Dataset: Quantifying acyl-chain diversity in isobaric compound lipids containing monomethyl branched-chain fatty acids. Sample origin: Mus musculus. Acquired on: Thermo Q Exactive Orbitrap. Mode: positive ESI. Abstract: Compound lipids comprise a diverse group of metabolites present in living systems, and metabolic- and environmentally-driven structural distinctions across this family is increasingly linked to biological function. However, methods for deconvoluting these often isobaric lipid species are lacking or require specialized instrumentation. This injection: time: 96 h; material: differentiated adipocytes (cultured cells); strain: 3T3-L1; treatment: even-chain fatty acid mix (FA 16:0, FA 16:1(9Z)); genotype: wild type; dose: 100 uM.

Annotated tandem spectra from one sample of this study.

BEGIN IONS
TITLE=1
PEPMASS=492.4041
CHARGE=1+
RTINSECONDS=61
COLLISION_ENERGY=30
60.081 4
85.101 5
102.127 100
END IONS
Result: Tentative composition C30H54NO4+. (p = 0.81).
Peak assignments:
  m/z 85.101 C6H13+

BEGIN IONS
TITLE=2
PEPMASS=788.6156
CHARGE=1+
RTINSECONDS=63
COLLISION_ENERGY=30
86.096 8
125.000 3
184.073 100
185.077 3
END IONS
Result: PC 36:1, C44H86NO8P, [M+H]+; phosphatidylcholine by its class-specific fragments.
Peak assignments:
  m/z 184.073 C5H15NO4P+
  m/z 86.096 C5H12N+

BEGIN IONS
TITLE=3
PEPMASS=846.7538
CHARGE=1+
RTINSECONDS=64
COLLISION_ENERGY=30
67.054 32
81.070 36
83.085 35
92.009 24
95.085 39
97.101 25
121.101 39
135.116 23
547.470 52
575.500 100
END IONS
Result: [M+NH4]+ of TG 50:3, C53H96O6 (rule-based lipid annotation). Only the total of carbons and double bonds is known.
Peak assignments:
  m/z 547.470 C35H63O4+
  m/z 135.116 C10H15+
  m/z 121.101 C9H13+
  m/z 97.101 C7H13+
  m/z 95.085 C7H11+
  m/z 83.085 C6H11+
  m/z 81.070 C6H9+
  m/z 67.054 C5H7+

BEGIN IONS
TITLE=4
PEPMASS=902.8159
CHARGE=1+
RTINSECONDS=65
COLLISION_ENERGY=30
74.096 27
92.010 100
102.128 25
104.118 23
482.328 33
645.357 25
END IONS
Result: Composition C57H108NO6+; not identified further. Likely class: Glycerolipids. (p = 1.00)

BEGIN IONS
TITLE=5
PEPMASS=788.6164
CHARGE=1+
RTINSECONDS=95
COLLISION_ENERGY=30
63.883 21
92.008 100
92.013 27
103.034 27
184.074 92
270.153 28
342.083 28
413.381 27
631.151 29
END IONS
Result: PC 36:1, C44H86NO8P, [M+H]+; phosphatidylcholine by its class-specific fragments.
